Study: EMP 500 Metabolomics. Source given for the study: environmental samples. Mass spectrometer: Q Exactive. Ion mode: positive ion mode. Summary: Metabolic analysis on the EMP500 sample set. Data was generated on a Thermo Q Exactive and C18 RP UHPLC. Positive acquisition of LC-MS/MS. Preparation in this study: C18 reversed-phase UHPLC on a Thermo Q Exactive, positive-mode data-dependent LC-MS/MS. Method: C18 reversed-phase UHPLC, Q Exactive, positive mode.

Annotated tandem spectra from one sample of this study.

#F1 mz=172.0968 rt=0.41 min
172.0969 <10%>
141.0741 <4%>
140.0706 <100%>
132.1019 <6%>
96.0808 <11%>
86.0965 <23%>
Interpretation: Ion C8H14NO3+, likely [M+H]+ of C8H13NO3; structure open. (p = 0.76).
Annotated peaks: 172.0969 C8H14NO3+ (precursor); 140.0706 C7H10NO2+; 96.0808 C6H10N+; 86.0965 C5H12N+

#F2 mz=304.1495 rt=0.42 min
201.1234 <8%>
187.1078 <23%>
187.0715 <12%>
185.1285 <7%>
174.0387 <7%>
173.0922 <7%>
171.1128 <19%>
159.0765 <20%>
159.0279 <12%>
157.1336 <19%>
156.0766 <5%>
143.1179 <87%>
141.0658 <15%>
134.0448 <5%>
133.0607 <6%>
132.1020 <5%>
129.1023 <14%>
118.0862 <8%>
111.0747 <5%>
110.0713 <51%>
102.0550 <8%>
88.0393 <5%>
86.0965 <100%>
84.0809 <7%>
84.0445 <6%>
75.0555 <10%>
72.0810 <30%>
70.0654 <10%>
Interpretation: Ion C12H22N3O6+, likely [M+H]+ of C12H21N3O6; structure open. (p = 0.96).
Annotated peaks: 201.1234 C9H17N2O3+; 187.1078 C8H15N2O3+; 187.0715 C7H11N2O4+; 185.1285 C9H17N2O2+; 173.0922 C7H13N2O3+; 171.1128 C8H15N2O2+; 159.0765 C6H11N2O3+; 159.0279 C4H5N3O4+•; 157.1336 C8H17N2O+; 156.0766 C6H10N3O2+; 143.1179 C7H15N2O+; 141.0658 C6H9N2O2+; 134.0448 C4H8NO4+; 133.0607 C4H9N2O3+; 132.1020 C6H14NO2+; 129.1023 C6H13N2O+; 118.0862 C5H12NO2+; 110.0713 C5H8N3+; 102.0550 C4H8NO2+; 88.0393 C3H6NO2+; 86.0965 C5H12N+; 84.0809 C5H10N+; 84.0445 C4H6NO+; 75.0555 C2H7N2O+; 72.0810 C4H10N+; 70.0654 C4H8N+
Candidates for C12H21N3O6 [M+H]+, with the chance of each: Gly-Ile-Asp, CCC(C)C(NC(=O)CN)C(=O)NC(CC(=O)O)C(=O)O: 9%; Gly-Leu-Asp, CC(C)CC(NC(=O)CN)C(=O)NC(CC(=O)O)C(=O)O: 4%; none of these: 87%

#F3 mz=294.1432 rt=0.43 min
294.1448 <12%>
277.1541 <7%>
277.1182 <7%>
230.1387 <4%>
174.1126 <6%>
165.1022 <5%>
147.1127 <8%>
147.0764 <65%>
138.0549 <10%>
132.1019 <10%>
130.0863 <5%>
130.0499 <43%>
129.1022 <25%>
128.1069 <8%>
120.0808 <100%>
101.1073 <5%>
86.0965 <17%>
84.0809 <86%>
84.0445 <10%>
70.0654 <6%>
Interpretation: Tentative: Phe-Gln (C14H19N3O4, [M+H]+), NC(=O)CCC(NC(=O)C(N)Cc1ccccc1)C(=O)O, or a close isomer.
Annotated peaks: 294.1448 C14H20N3O4+ (precursor); 277.1182 C14H17N2O4+; 165.1022 C9H13N2O+; 147.1127 C6H15N2O2+; 147.0764 C5H11N2O3+; 138.0549 C7H8NO2+; 130.0863 C6H12NO2+; 130.0499 C5H8NO3+; 129.1022 C6H13N2O+; 120.0808 C8H10N+; 101.1073 C5H13N2+; 86.0965 C5H12N+; 84.0809 C5H10N+; 84.0445 C4H6NO+

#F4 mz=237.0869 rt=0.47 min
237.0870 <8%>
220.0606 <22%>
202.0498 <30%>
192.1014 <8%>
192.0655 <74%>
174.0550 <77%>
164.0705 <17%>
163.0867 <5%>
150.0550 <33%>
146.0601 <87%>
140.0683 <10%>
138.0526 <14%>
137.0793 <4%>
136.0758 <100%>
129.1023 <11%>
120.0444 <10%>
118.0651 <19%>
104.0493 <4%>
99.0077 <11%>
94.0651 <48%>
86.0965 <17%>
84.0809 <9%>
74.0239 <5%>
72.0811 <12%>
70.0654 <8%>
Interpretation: Formylkynurenine, C11H12N2O4, [M+H]+, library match (level 2). SMILES C(N)(CC(=O)c1ccccc1NC=O)C(=O)O.
Annotated peaks: 237.0870 C11H13N2O4+ (precursor); 220.0606 C11H10NO4+; 202.0498 C11H8NO3+; 192.0655 C10H10NO3+; 174.0550 C10H8NO2+; 164.0705 C9H10NO2+ (*CC(=O)c1ccccc1NC=O); 163.0867 C9H11N2O+; 150.0550 C8H8NO2+ (*C(=O)c1ccccc1NC=O); 146.0601 C9H8NO+; 136.0758 C8H10NO+; 120.0444 C7H6NO+ (*c1ccccc1NC=O); 118.0651 C8H8N+; 104.0493 C7H6N+; 99.0077 C4H3O3+; 94.0651 C6H8N+; 84.0809 C5H10N+; 74.0239 C2H4NO2+; 70.0654 C4H8N+

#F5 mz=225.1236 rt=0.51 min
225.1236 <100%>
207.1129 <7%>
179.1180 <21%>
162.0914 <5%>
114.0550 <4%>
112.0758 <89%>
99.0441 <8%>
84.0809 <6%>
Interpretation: Ion formula C11H17N2O3+; adduct and structure open. (p = 1.00).
Annotated peaks: 225.1236 C11H17N2O3+ (precursor); 207.1129 C11H15N2O2+; 179.1180 C10H15N2O+; 162.0914 C10H12NO+; 114.0550 C5H8NO2+; 112.0758 C6H10NO+; 99.0441 C5H7O2+; 84.0809 C5H10N+

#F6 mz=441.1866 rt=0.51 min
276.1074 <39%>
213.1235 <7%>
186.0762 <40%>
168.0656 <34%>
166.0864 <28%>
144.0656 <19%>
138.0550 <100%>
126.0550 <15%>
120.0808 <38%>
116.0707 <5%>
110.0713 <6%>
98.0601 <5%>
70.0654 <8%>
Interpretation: Ion C20H29N2O9+, likely [M+H]+ of C20H28N2O9; structure open. (p = 0.98).
Annotated peaks: 276.1074 C11H18NO7+; 213.1235 C10H17N2O3+; 186.0762 C8H12NO4+; 168.0656 C8H10NO3+; 166.0864 C9H12NO2+; 144.0656 C6H10NO3+; 138.0550 C7H8NO2+; 126.0550 C6H8NO2+; 120.0808 C8H10N+; 116.0707 C5H10NO2+; 98.0601 C5H8NO+; 70.0654 C4H8N+

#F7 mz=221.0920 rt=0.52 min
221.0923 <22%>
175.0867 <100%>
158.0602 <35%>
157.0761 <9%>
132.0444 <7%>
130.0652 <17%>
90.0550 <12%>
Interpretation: Ion formula C11H13N2O3+; adduct and structure open. Class: Indoles and derivatives. May be an in-source fragment. (p = 1.00).
Annotated peaks: 221.0923 C11H13N2O3+ (precursor); 175.0867 C10H11N2O+; 158.0602 C10H8NO+; 157.0761 C10H9N2+; 132.0444 C8H6NO+; 130.0652 C9H8N+; 90.0550 C3H8NO2+

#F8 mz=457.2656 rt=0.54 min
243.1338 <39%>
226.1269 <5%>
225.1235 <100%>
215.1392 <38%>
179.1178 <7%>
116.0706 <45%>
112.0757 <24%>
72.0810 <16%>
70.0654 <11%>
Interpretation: Ion formula C21H37N4O7+; adduct and structure open. (p = 0.96).
Annotated peaks: 243.1338 C11H19N2O4+; 225.1235 C11H17N2O3+; 215.1392 C10H19N2O3+; 179.1178 C10H15N2O+; 116.0706 C5H10NO2+; 112.0757 C6H10NO+; 72.0810 C4H10N+; 70.0654 C4H8N+
